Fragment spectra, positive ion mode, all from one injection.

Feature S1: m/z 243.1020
243.1011; 1.000 <C15H15O3+ precursor>
228.0783; 0.054 <C14H12O3+•>
226.1714; 0.016
225.1079; 0.031
225.0644; 0.017
215.1053; 0.014
211.0675; 0.019
194.0713; 0.026
193.0659; 0.038
182.0698; 0.029
181.0644; 0.034 <C13H9O+>
168.0606; 0.025
166.0759; 0.026
165.0669; 0.045
151.0758; 0.033 <C9H11O2+>
149.0588; 0.116 <C9H9O2+>
147.0810; 0.020 <C10H11O+>
137.0599; 0.024 <C8H9O2+>
133.0648; 0.074 <C9H9O+>
128.9385; 0.013
125.0603; 0.040 <C7H9O2+>
122.0606; 0.016
121.0651; 0.066 <C8H9O+>
121.0291; 0.017 <C7H5O2+>
119.0485; 0.041 <C8H7O+>
107.0491; 0.075 <C7H7O+>
93.0769; 0.017
91.0556; 0.025
ID: The ion is C15H15O3+. Class: Stilbenes. Confidence 0.98. It comes off at 283 s.

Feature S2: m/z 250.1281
250.1275; 0.192 <C10H20NO6+ precursor>
239.1436; 0.084
233.1021; 0.105 <C10H17O6+>
232.1158; 0.499
213.0192; 0.099
205.0871; 0.195
204.0872; 1.000 <C8H14NO5+>
203.0285; 0.111
201.1198; 0.096
193.0064; 0.087
187.1125; 0.108
186.1070; 0.081
186.0753; 0.852 <C8H12NO4+>
180.0591; 0.099
168.0735; 0.099
144.0642; 0.260
138.0556; 0.155 <C7H8NO2+>
137.0480; 0.142 <C7H7NO2+•>
136.0612; 0.183 <C4H10NO4+>
135.0209; 0.099
132.1015; 0.372 <C6H14NO2+>
126.0583; 0.341
120.0629; 0.173
118.0843; 0.192
98.0589; 0.105
86.0949; 0.111
85.0462; 0.077
84.0459; 0.207
ID: The ion is C10H20NO6+. Confidence 0.92. It comes off at 23 s.
Candidates for C10H19NO6 [M+H]+, with the chance of each: CCOC1OC(CO)C(O)C(O)C1NC(C)=O 0.14 | COC1OC(CO)C(O)C(OC)C1NC(C)=O 0.12 | other 0.74

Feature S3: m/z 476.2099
430.2043; 0.042 <C24H32NO4S+>
314.1812; 0.083
313.1797; 0.335 <C20H25O3+>
295.1709; 0.100
269.1931; 0.052 <C16H29OS+>
268.1768; 0.113
267.1745; 1.000 <C19H23O+>
250.1711; 0.042
249.1631; 0.272 <C19H21+>
239.1424; 0.060 <C17H19O+>
225.1266; 0.049 <C16H17O+>
211.1096; 0.117
209.1337; 0.088
207.1124; 0.057
199.1112; 0.054 <C14H15O+>
197.0967; 0.056 <C14H13O+>
195.1121; 0.045
193.1009; 0.128 <C15H13+>
179.0843; 0.049
170.1088; 0.044
166.0368; 0.056
165.0400; 0.040
164.0373; 0.791 <C5H10NO3S+>
162.0181; 0.043
161.0945; 0.054
147.0807; 0.044 <C10H11O+>
143.0848; 0.067 <C11H11+>
122.0265; 0.235 <C3H8NO2S+>
ID: The ion is C25H34NO6S+. Confidence 0.92. It comes off at 246 s.

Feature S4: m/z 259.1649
259.1665; 1.000 <C12H23N2O4+ precursor>
246.1779; 0.051
242.2036; 0.068
241.1536; 0.669 <C12H21N2O3+>
237.1428; 0.070
235.1379; 0.051
225.1538; 0.051
223.1443; 0.371 <C12H19N2O2+>
213.9763; 0.051
213.1643; 0.061
213.1376; 0.061
206.1263; 0.079
202.0803; 0.063
199.0054; 0.056
182.9734; 0.058
180.1396; 0.086
179.1145; 0.091
172.1318; 0.124
169.0417; 0.049
163.1141; 0.096
154.1220; 0.238 <C9H16NO+>
147.0417; 0.063
146.1187; 0.089
136.0798; 0.061
132.1049; 0.049
127.1071; 0.065
120.0803; 0.063 <C8H10N+>
107.0839; 0.119
ID: The ion is C12H23N2O4+. Confidence 0.95. It comes off at 177 s.

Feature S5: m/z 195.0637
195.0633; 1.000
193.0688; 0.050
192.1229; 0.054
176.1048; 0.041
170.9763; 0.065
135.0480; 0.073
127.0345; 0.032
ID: Unassigned. It comes off at 187 s.

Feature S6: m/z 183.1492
183.1496; 0.925 <C10H19N2O+ precursor>
157.1416; 0.081
156.1382; 1.000 <C9H18NO+>
141.9572; 0.017
85.0636; 0.044
ID: C10H19N2O+; most likely C10H18N2O as [M+H]+. No structure assigned. Confidence 0.96. It comes off at 200 s.

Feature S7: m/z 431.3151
431.3144; 0.467 <C27H43O4+ precursor>
417.3363; 0.170
416.2414; 0.045
414.3110; 0.172
413.3049; 1.000 <C27H41O3+>
411.2839; 0.059
399.3203; 0.153
397.3090; 0.049
395.2931; 0.081 <C27H39O2+>
381.3131; 0.046
371.2588; 0.047 <C24H35O3+>
281.2264; 0.041 <C21H29+>
279.2036; 0.043
255.2123; 0.054
253.1849; 0.040
215.1494; 0.040
213.1627; 0.116 <C16H21+>
199.1472; 0.101 <C15H19+>
187.1523; 0.040
171.1196; 0.050
161.1284; 0.052
157.0854; 0.046 <C8H13O3+>
149.1336; 0.045
147.1172; 0.060 <C11H15+>
145.1004; 0.067 <C11H13+>
133.1051; 0.054
121.0661; 0.042
95.0860; 0.039
ID: The ion is C27H43O4+. Confidence 1.00. It comes off at 294 s.

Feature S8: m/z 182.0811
182.0811; 0.960 <C9H12NO3+ precursor>
166.0573; 0.074
165.0542; 0.639 <C9H9O3+>
159.9713; 0.011
147.0448; 0.150 <C9H7O2+>
137.0782; 0.061
136.0756; 1.000 <C8H10NO+>
136.0446; 0.015
124.0474; 0.025
123.0445; 0.238 <C7H7O2+>
121.0645; 0.023 <C8H9O+>
119.0483; 0.251 <C8H7O+>
118.0669; 0.017
101.0595; 0.012
91.0526; 0.039
84.0807; 0.015
ID: Putatively Tyrosine (C9H11NO3, [M+H]+): NC(Cc1ccc(O)cc1)C(=O)O. Belongs to Organic acids and derivatives / Carboxylic acids and derivatives. It comes off at 18 s.

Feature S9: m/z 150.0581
150.0581; 1.000 <C5H12NO2S+ precursor>
146.0258; 0.011
135.0259; 0.019
134.0327; 0.017
133.0315; 0.533 <C5H9O2S+>
131.0898; 0.006
131.0470; 0.009
128.0180; 0.047
110.0084; 0.013
105.0550; 0.025
104.0526; 0.537 <C4H10NS+>
103.9393; 0.006
102.0546; 0.095 <C4H8NO2+>
89.0421; 0.005
87.0249; 0.045
84.0448; 0.018
81.0499; 0.010
ID: C5H11NO2S, seen as [M+H]+; assigned to Methionine, CSCCC(N)C(=O)O. Class: Carboxylic acids and derivatives. Confidence 0.91. It comes off at 18 s.
Candidates for C5H11NO2S [M+H]+, with the chance of each: Methionine, CSCCC(N)C(=O)O 0.91 | other 0.09

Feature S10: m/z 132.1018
132.1015; 0.844 <C6H14NO2+ precursor>
90.0537; 0.027
87.0974; 0.028
86.0958; 1.000 <C5H12N+>
ID: C6H14NO2+; most likely C6H13NO2 as [M+H]+. No structure assigned. Class: Carboxylic acids and derivatives. Confidence 0.99. It comes off at 18 s.
Candidates for C6H13NO2 [M+H]+, with the chance of each: 2-(propylamino)propanoic acid, CCCNC(C)C(=O)O 0.05 | Leucine, CC(C)CC(N)C(=O)O 0.05 | other 0.90

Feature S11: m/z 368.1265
368.1301; 0.134 <C16H22N3O5S+ precursor>
366.2112; 0.117
326.1286; 0.037
325.1346; 0.166
324.1371; 1.000 <C15H22N3O3S+>
308.1113; 0.064
307.1105; 0.241 <C15H19N2O3S+>
279.1136; 0.062
261.1096; 0.038
251.1471; 0.034
249.1161; 0.029
244.1621; 0.031
227.1155; 0.035
216.0849; 0.038
209.0958; 0.045
191.0875; 0.048
189.0690; 0.082
175.0858; 0.135 <C10H11N2O+>
174.0572; 0.144
160.0408; 0.123
159.1125; 0.045 <C7H15N2O2+>
151.0868; 0.115 <C8H11N2O+>
147.0938; 0.036
130.0629; 0.041
128.0531; 0.038
114.0379; 0.036
110.0709; 0.037
106.0635; 0.142
ID: C16H22N3O5S+; most likely C16H21N3O5S as [M+H]+. No structure assigned. Class: Carboxylic acids and derivatives. Confidence 0.96. It comes off at 112 s.
Candidates for C16H21N3O5S [M+H]+, with the chance of each: CC1(C)SC(C(NC(=O)C(N)c2ccccc2)C(=O)O)NC1C(=O)O 0.51 | other 0.49

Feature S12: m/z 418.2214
418.2233; 0.917 <C23H32NO6+ precursor>
416.2725; 0.047
416.2377; 0.044
416.2087; 0.083
416.1761; 0.045
402.2475; 0.049
381.3123; 0.053
372.2195; 0.104
326.2056; 0.046
309.1795; 0.045
306.0895; 0.046
286.1881; 0.249
285.1844; 1.000 <C19H25O2+>
257.1783; 0.049
239.1804; 0.057
237.1637; 0.093 <C18H21+>
187.1424; 0.049
170.1216; 0.053
160.1390; 0.042
157.1025; 0.046
149.1333; 0.048 <C11H17+>
149.0936; 0.052
140.0585; 0.048
134.1014; 0.045
133.1016; 0.169 <C10H13+>
131.0868; 0.110
109.1076; 0.048
106.0495; 0.130 <C3H8NO3+>
ID: The ion is C23H32NO6+. Confidence 0.91. It comes off at 290 s.

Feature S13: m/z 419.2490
419.2457; 0.495 <C18H35N4O7+ precursor>
417.2376; 0.201
402.2295; 0.084
401.2423; 0.200
400.1693; 0.065
288.1566; 0.430
286.1499; 0.095
284.1952; 0.061
272.1568; 0.069
270.1440; 1.000 <C12H20N3O4+>
263.1363; 0.063
242.1467; 0.109
232.1698; 0.085 <C15H22NO+>
231.1713; 0.691
229.1386; 0.065
213.1279; 0.072 <C15H17O+>
201.1248; 0.121
190.0920; 0.066
189.0867; 0.226 <C7H13N2O4+>
173.1278; 0.161 <C8H17N2O2+>
171.0761; 0.323 <C7H11N2O3+>
161.0914; 0.319 <C6H13N2O3+>
143.0814; 0.095 <C6H11N2O2+>
130.0546; 0.076
120.0791; 0.063
116.0686; 0.117
110.0692; 0.085
86.0968; 0.074 <C5H12N+>
ID: C18H35N4O7+; most likely C18H34N4O7 as [M+H]+. No structure assigned. Confidence 0.95. It comes off at 133 s.
Candidates for C18H34N4O7 [M+H]+, with the chance of each: CC(C)CC(NC(=O)C(NC(=O)C(NC(=O)C(N)CO)C(C)O)C(C)C)C(=O)O 0.12 | other 0.88

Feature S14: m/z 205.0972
205.0976; 0.257 <C11H13N2O2+ precursor>
189.0737; 0.080
188.0705; 1.000 <C11H10NO2+>
188.0332; 0.013
170.0596; 0.022 <C11H8NO+>
159.0909; 0.059 <C10H11N2+>
147.0626; 0.016
146.0598; 0.266 <C9H8NO+>
144.0811; 0.057 <C10H10N+>
143.0724; 0.023
142.0661; 0.022
132.0799; 0.031 <C9H10N+>
130.0665; 0.010
119.0672; 0.013
118.0649; 0.060 <C8H8N+>
ID: [M+H]+, C11H12N2O2, NC(Cc1c[nH]c2ccccc12)C(=O)O, Tryptophan [level 2] Alternative with the same formula: O=C(O)CNCc1c[nH]c2ccccc12. Compound class: Indoles and derivatives. It comes off at 100 s.

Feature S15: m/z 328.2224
328.2230; 1.000 <C16H30N3O4+ precursor>
326.2127; 0.020
326.1683; 0.028
311.1989; 0.034
311.1596; 0.064
230.1599; 0.052
229.1534; 0.197
215.1383; 0.102 <C10H19N2O3+>
214.1629; 0.068
213.1594; 0.491 <C11H21N2O2+>
213.1312; 0.041
211.1425; 0.017
197.1315; 0.040 <C15H17+>
197.0812; 0.017
196.1334; 0.062 <C11H18NO2+>
195.1464; 0.024
187.1078; 0.023 <C8H15N2O3+>
185.1615; 0.019
184.0983; 0.024
182.1189; 0.033
167.1540; 0.043 <C10H19N2+>
136.0756; 0.062 <C8H10NO+>
129.1011; 0.020
117.0740; 0.017
116.0705; 0.248 <C5H10NO2+>
100.0765; 0.047 <C5H10NO+>
86.0962; 0.224 <C5H12N+>
84.0779; 0.021
ID: C16H30N3O4+; most likely C16H29N3O4 as [M+H]+. No structure assigned. Class: Carboxylic acids and derivatives. Confidence 0.97. It comes off at 140 s.
Candidates for C16H29N3O4 [M+H]+, with the chance of each: Leu-Val-Pro, CC(C)CC(N)C(=O)NC(C(=O)N1CCCC1C(=O)O)C(C)C 0.06 | Ile-Val-Pro, CCC(C)C(N)C(=O)NC(C(=O)N1CCCC1C(=O)O)C(C)C 0.04 | Val-Leu-Pro, CC(C)CC(NC(=O)C(N)C(C)C)C(=O)N1CCCC1C(=O)O 0.03 | other 0.87

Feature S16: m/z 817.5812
817.5870; 0.194 <C48H81O10+ precursor>
815.5547; 0.028
407.2842; 0.036
392.2864; 0.269
391.2837; 0.821 <C24H39O4+>
389.2688; 0.039
374.2796; 0.279
373.2730; 0.950 <C24H37O3+>
356.2672; 0.283
355.2628; 1.000 <C24H35O2+>
338.2547; 0.052
337.2534; 0.159 <C24H33O+>
319.2403; 0.046
255.2126; 0.035
235.1748; 0.034
213.1618; 0.043
199.1480; 0.037
195.1382; 0.040
193.1236; 0.049
181.1219; 0.038
177.1261; 0.029
171.1147; 0.040
165.1268; 0.028
161.1328; 0.043 <C12H17+>
159.1169; 0.110 <C12H15+>
149.1330; 0.030
147.1163; 0.032
131.0855; 0.044 <C10H11+>
ID: The ion is C48H81O10+. Class: Steroids and steroid derivatives. Confidence 1.00. It comes off at 311 s.

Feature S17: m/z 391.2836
391.2835; 0.303 <C24H39O4+ precursor>
374.2792; 0.103
373.2732; 0.573 <C24H37O3+>
372.2613; 0.281
371.2563; 0.807
356.2657; 0.262
355.2627; 1.000 <C24H35O2+>
354.2519; 0.091
353.2442; 0.295
337.2521; 0.088 <C24H33O+>
335.2352; 0.051
309.2581; 0.109 <C23H33+>
259.1666; 0.075
247.1682; 0.047 <C16H23O2+>
245.1528; 0.061 <C16H21O2+>
229.1573; 0.062
227.1821; 0.058
213.1664; 0.085
199.1485; 0.092 <C15H19+>
173.1328; 0.069 <C13H17+>
171.1163; 0.062 <C13H15+>
161.1275; 0.057
159.1166; 0.084 <C12H15+>
147.1171; 0.138 <C11H15+>
145.0991; 0.060
143.0818; 0.056
133.1002; 0.100 <C10H13+>
119.0859; 0.075 <C9H11+>
ID: The ion is C24H39O4+. Class: Steroids and steroid derivatives. Confidence 1.00. It comes off at 270 s.

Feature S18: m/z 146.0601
146.0612; 1.000 <C9H8NO+ precursor>
128.9500; 0.046
122.0204; 0.048
118.0645; 0.674 <C8H8N+>
91.0550; 0.071 <C7H7+>
ID: The ion is C9H8NO+. Confidence 1.00. It comes off at 173 s.

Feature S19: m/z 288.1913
288.1910; 0.246 <C13H26N3O4+ precursor>
273.0968; 0.072
272.7964; 0.076
260.2014; 0.074
257.1413; 0.068
253.8144; 0.078
235.0956; 0.070
222.1490; 0.100
214.1254; 0.092
201.1229; 0.125 <C9H17N2O3+>
185.1401; 0.090
177.1006; 0.076
175.1197; 0.096
171.1099; 0.238
159.1132; 0.109 <C7H15N2O2+>
157.0951; 0.649
147.1158; 0.115 <C11H15+>
143.1136; 0.262
132.1019; 0.293 <C6H14NO2+>
129.1015; 1.000 <C6H13N2O+>
126.0923; 0.086
116.0699; 0.225 <C5H10NO2+>
110.0692; 0.070
93.9393; 0.080
88.0352; 0.068
87.0996; 0.076
86.0960; 0.363 <C5H12N+>
84.0805; 0.066 <C5H10N+>
ID: C13H26N3O4+; most likely C13H25N3O4 as [M+H]+. No structure assigned. Confidence 0.93. It comes off at 126 s.
Candidates for C13H25N3O4 [M+H]+, with the chance of each: Gly-Val-Leu, CC(C)CC(NC(=O)C(NC(=O)CN)C(C)C)C(=O)O 0.16 | Gly-Leu-Val, CC(C)CC(NC(=O)CN)C(=O)NC(C(=O)O)C(C)C 0.11 | Gly-Val-Ile, CCC(C)C(NC(=O)C(NC(=O)CN)C(C)C)C(=O)O 0.09 | Gly-Ile-Val, CCC(C)C(NC(=O)CN)C(=O)NC(C(=O)O)C(C)C 0.07 | other 0.57

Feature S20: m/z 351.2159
351.2155; 0.361 <C20H31O5+ precursor>
349.1911; 0.167
349.1675; 0.090
348.1799; 0.070
333.1936; 0.094
332.1970; 0.065
331.1947; 0.097
321.1992; 0.109
317.2091; 0.115
316.2027; 0.127 <C20H28O3+•>
315.1957; 1.000 <C20H27O3+>
306.2157; 0.102
305.2105; 0.814 <C19H29O3+>
305.1749; 0.090 <C18H25O4+>
287.2034; 0.094
277.1399; 0.073
275.2002; 0.090 <C18H27O2+>
270.1906; 0.134
269.1903; 0.419 <C19H25O+>
259.2050; 0.068 <C18H27O+>
259.1675; 0.060
251.1813; 0.180
215.1435; 0.075 <C15H19O+>
213.1289; 0.092
195.1203; 0.075
149.1310; 0.068
135.1181; 0.067
121.0998; 0.063
ID: The ion is C20H31O5+. Confidence 1.00. It comes off at 301 s.

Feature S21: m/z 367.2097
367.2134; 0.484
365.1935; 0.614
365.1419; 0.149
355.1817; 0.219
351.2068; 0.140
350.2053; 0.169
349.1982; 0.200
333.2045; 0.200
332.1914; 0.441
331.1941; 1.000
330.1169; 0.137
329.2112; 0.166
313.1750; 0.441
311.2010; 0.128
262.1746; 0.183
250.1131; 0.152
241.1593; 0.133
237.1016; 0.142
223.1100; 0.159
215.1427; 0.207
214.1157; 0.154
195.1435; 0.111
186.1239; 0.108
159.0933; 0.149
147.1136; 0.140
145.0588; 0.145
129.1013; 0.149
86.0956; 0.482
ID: No annotation. It comes off at 157 s.

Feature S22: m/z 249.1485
249.1482; 0.130 <C15H21O3+ precursor>
231.1372; 0.443 <C15H19O2+>
228.1353; 0.056
214.1080; 0.049
208.1754; 0.063
204.1457; 0.119
203.1427; 1.000 <C14H19O+>
199.1416; 0.049
189.1198; 0.048
185.1268; 0.080
182.0491; 0.194
179.0880; 0.056
175.1517; 0.049
175.1140; 0.109
173.0898; 0.056
163.1134; 0.061
161.0950; 0.046
156.9889; 0.055
147.0991; 0.055
142.0731; 0.048
135.1161; 0.049 <C10H15+>
134.0432; 0.097
131.0947; 0.058
123.1243; 0.060
121.1000; 0.053
119.0863; 0.082 <C9H11+>
117.0723; 0.077
107.0853; 0.078 <C8H11+>
ID: The ion is C15H21O3+. Confidence 1.00. It comes off at 264 s.

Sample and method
Species: Mus musculus
Mass spectrometer: maXis
Preparation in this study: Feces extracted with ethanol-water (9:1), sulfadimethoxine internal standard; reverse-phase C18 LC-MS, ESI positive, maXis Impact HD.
Genotype: Cd8a knockout
Health: FVB NASH driven HCC, CD8ko
Time: 4 months
Method: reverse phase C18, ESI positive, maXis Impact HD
Strain: FVB
Extract: ethanol-water (9:1)
Treatment: high-fat diet
Material: feces
Antibiotics: none
Title: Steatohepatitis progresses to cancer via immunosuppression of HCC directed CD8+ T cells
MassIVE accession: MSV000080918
